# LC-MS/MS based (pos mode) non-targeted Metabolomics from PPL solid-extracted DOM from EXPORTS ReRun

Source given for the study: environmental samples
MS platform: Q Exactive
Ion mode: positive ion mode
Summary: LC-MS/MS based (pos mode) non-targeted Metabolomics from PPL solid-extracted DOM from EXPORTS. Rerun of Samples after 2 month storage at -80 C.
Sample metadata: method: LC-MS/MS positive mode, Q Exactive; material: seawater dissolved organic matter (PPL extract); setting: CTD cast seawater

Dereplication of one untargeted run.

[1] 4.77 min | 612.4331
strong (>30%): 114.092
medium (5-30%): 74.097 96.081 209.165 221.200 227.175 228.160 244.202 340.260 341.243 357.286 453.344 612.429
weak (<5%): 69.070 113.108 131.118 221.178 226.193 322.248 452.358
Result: Likely formula C31H57N5O7 ([M+H]+, ion C31H58N5O7+). (p = 0.97).
Fragment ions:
- 612.429: C31H58N5O7+ (precursor)
- 453.344: C24H45N4O4+
- 341.243: C16H31N5O3+•
- 340.260: C18H34N3O3+
- 228.160: C12H22NO3+
- 227.175: C12H23N2O2+
- 209.165: C12H21N2O+
- 131.118: C6H15N2O+
- 114.092: C6H12NO+
- 113.108: C6H13N2+
- 96.081: C6H10N+
- 74.097: C4H12N+
Chance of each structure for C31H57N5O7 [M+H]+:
- COC(=O)CCCCC(=O)NCCCCCC(=O)NCCCCCC(=O)NCCCCCC(=O)NCCCCCC(N)=O (in silico): 0.10
- other: 0.90

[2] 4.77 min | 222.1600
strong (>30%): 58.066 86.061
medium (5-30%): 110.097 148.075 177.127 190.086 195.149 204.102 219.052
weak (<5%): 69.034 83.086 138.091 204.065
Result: The ion is C12H20N3O+. (p = 0.96).
Fragment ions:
- 195.149: C11H19N2O+ loss of HCN
- 148.075: C9H10NO+ loss of C3H10N2
- 138.091: C8H12NO+ loss of C4H8N2
- 110.097: C7H12N+
- 86.061: C4H8NO+
- 83.086: C6H11+
- 69.034: C4H5O+
- 58.066: C3H8N+

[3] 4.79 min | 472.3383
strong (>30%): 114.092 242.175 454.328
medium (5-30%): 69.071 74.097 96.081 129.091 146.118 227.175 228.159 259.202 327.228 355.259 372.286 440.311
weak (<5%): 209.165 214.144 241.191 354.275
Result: Likely formula C24H45N3O6 ([M+H]+, ion C24H46N3O6+). (p = 0.98).
Fragment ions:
- 454.328: C24H44N3O5+ loss of H2O
- 372.286: C19H38N3O4+
- 259.202: C13H27N2O3+
- 242.175: C13H24NO3+
- 241.191: C13H25N2O2+
- 228.159: C12H22NO3+
- 227.175: C12H23N2O2+
- 209.165: C12H21N2O+
- 146.118: C7H16NO2+
- 129.091: C7H13O2+
- 114.092: C6H12NO+
- 96.081: C6H10N+
- 74.097: C4H12N+
- 69.071: C5H9+

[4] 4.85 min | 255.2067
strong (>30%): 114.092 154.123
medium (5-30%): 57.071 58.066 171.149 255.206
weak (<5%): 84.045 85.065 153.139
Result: The ion is C14H27N2O2+. Likely class: Fatty Acyls. (p = 1.00).
Fragment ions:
- 255.206: C14H27N2O2+ (precursor)
- 171.149: C9H19N2O+ loss of C5H8O
- 154.123: C9H16NO+
- 114.092: C6H12NO+
- 58.066: C3H8N+
- 57.071: C4H9+

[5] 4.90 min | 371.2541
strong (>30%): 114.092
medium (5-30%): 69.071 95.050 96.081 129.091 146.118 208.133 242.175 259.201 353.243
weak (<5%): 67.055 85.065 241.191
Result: Likely formula C19H34N2O5 ([M+H]+, ion C19H35N2O5+). Likely class: Fatty Acyls. (p = 0.90).
Fragment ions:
- 259.201: C13H27N2O3+
- 242.175: C13H24NO3+
- 208.133: C12H18NO2+
- 146.118: C7H16NO2+
- 129.091: C7H13O2+
- 114.092: C6H12NO+
- 96.081: C6H10N+
- 95.050: C6H7O+
- 69.071: C5H9+
- 67.055: C5H7+

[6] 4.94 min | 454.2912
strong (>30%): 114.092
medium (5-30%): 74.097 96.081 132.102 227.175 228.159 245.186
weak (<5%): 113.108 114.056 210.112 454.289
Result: Best ion formula, uncertain: C23H40N3O6+. (p = 0.78).
Fragment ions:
- 454.289: C23H40N3O6+ (precursor)
- 245.186: C12H25N2O3+
- 228.159: C12H22NO3+
- 227.175: C12H23N2O2+
- 210.112: C11H16NO3+
- 132.102: C6H14NO2+
- 114.092: C6H12NO+
- 114.056: C5H8NO2+
- 96.081: C6H10N+
- 74.097: C4H12N+

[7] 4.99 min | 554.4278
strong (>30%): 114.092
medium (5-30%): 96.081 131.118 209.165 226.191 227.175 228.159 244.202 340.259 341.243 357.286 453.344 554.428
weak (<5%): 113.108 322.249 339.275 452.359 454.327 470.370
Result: Likely formula C29H55N5O5 ([M+H]+, ion C29H56N5O5+). (p = 0.98).
Fragment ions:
- 554.428: C29H56N5O5+ (precursor)
- 470.370: C24H48N5O4+ loss of C5H8O
- 453.344: C24H45N4O4+
- 341.243: C16H31N5O3+•
- 339.275: C18H35N4O2+
- 244.202: C12H26N3O2+
- 228.159: C12H22NO3+
- 227.175: C12H23N2O2+
- 226.191: C12H24N3O+
- 209.165: C12H21N2O+
- 131.118: C6H15N2O+
- 114.092: C6H12NO+
- 96.081: C6H10N+

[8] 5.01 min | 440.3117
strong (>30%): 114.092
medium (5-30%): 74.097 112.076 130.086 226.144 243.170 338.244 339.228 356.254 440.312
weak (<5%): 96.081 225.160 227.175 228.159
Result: The ion is C23H42N3O5+. (p = 0.97).
Fragment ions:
- 440.312: C23H42N3O5+ (precursor)
- 339.228: C18H31N2O4+
- 338.244: C18H32N3O3+
- 243.170: C12H23N2O3+
- 226.144: C12H20NO3+
- 130.086: C6H12NO2+
- 114.092: C6H12NO+
- 112.076: C6H10NO+
- 74.097: C4H12N+

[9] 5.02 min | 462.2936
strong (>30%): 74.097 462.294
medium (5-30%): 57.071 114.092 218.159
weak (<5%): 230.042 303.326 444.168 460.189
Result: The ion is C23H41N3NaO5+. Another ion of the same compound would help confirm this. (p = 0.95).
Fragment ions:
- 462.294: C23H41N3NaO5+ (precursor)
- 114.092: C6H12NO+
- 74.097: C4H12N+
- 57.071: C4H9+

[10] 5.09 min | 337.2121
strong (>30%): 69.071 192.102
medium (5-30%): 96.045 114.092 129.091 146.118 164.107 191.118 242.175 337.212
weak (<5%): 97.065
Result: Likely formula C18H28N2O4 ([M+H]+, ion C18H29N2O4+). (p = 0.93).
Fragment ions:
- 337.212: C18H29N2O4+ (precursor)
- 242.175: C13H24NO3+ loss of C5H5NO
- 192.102: C11H14NO2+
- 191.118: C11H15N2O+
- 164.107: C10H14NO+
- 146.118: C7H16NO2+
- 129.091: C7H13O2+
- 114.092: C6H12NO+
- 97.065: C6H9O+
- 96.045: C5H6NO+
- 69.071: C5H9+

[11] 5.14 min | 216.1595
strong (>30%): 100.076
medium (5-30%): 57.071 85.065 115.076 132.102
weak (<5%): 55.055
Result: Level 3: related to the [M+H]+ ion of Val-C5:0, CCCCC(=O)NC(C(=O)O)C(C)C, with +CH2 (+14.0157 Da). Ion C11H22NO3+, neutral C11H21NO3. Reads as one more CH2 (methylated form or homolog).
Fragment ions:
- 132.102: C6H14NO2+ loss of C5H8O
- 115.076: C6H11O2+
- 100.076: C5H10NO+
- 85.065: C5H9O+
- 57.071: C4H9+

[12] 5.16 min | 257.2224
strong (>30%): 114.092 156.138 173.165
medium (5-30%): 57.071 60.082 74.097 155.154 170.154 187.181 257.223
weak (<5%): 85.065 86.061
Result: The ion is C14H29N2O2+. (p = 0.99).
Fragment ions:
- 257.223: C14H29N2O2+ (precursor)
- 187.181: C10H23N2O+ loss of C4H6O
- 173.165: C9H21N2O+ loss of C5H8O
- 170.154: C10H20NO+ loss of C4H9NO
- 156.138: C9H18NO+
- 155.154: C9H19N2+
- 114.092: C6H12NO+
- 85.065: C5H9O+
- 74.097: C4H12N+
- 60.082: C3H10N+
- 57.071: C4H9+

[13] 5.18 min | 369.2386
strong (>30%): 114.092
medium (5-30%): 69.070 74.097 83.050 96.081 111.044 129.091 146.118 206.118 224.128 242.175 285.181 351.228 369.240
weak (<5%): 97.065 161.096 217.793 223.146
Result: The ion is C19H33N2O5+. Likely class: Fatty Acyls. (p = 1.00).
Fragment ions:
- 369.240: C19H33N2O5+ (precursor)
- 351.228: C19H31N2O4+ loss of H2O
- 285.181: C14H25N2O4+ loss of C5H8O
- 242.175: C13H24NO3+
- 224.128: C12H18NO3+
- 206.118: C12H16NO2+
- 146.118: C7H16NO2+
- 129.091: C7H13O2+
- 114.092: C6H12NO+
- 111.044: C6H7O2+
- 96.081: C6H10N+
- 83.050: C5H7O+
- 74.097: C4H12N+
- 69.070: C5H9+

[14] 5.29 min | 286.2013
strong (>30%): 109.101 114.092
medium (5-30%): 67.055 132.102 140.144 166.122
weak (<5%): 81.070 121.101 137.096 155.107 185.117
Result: The ion is C15H28NO4+. (p = 1.00).
Fragment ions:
- 140.144: C9H18N+
- 137.096: C9H13O+
- 132.102: C6H14NO2+
- 121.101: C9H13+
- 114.092: C6H12NO+
- 109.101: C8H13+
- 67.055: C5H7+

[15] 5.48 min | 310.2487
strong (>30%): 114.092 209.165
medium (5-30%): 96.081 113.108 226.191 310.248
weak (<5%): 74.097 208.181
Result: Likely formula C17H31N3O2 ([M+H]+, ion C17H32N3O2+). (p = 0.98).
Fragment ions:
- 310.248: C17H32N3O2+ (precursor)
- 226.191: C12H24N3O+ loss of C5H8O
- 209.165: C12H21N2O+
- 208.181: C12H22N3+
- 114.092: C6H12NO+
- 113.108: C6H13N2+
- 96.081: C6H10N+
- 74.097: C4H12N+

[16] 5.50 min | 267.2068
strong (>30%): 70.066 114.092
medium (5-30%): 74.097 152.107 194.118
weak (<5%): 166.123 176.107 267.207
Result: Likely formula C15H26N2O2 ([M+H]+, ion C15H27N2O2+). (p = 0.92).
Fragment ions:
- 267.207: C15H27N2O2+ (precursor)
- 194.118: C11H16NO2+ loss of C4H11N
- 152.107: C9H14NO+
- 114.092: C6H12NO+
- 74.097: C4H12N+
- 70.066: C4H8N+

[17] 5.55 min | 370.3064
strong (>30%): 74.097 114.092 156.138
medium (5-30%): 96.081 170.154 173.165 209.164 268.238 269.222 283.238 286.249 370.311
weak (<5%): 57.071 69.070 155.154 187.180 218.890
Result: Likely formula C20H39N3O3 ([M+H]+, ion C20H40N3O3+). Likely class: Fatty Acyls. (p = 0.97).
Fragment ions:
- 370.311: C20H40N3O3+ (precursor)
- 286.249: C15H32N3O2+ loss of C5H8O
- 283.238: C16H31N2O2+ loss of C4H9NO
- 269.222: C15H29N2O2+
- 187.180: C10H23N2O+
- 173.165: C9H21N2O+
- 170.154: C10H20NO+
- 156.138: C9H18NO+
- 114.092: C6H12NO+
- 96.081: C6H10N+
- 74.097: C4H12N+
- 57.071: C4H9+

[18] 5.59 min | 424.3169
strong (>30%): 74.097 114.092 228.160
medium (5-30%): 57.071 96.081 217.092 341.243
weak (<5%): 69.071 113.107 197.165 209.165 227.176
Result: The ion is C23H42N3O4+. Another ion of the same compound would help confirm this. (p = 0.93).
Fragment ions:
- 228.160: C12H22NO3+
- 114.092: C6H12NO+
- 96.081: C6H10N+
- 74.097: C4H12N+
- 57.071: C4H9+
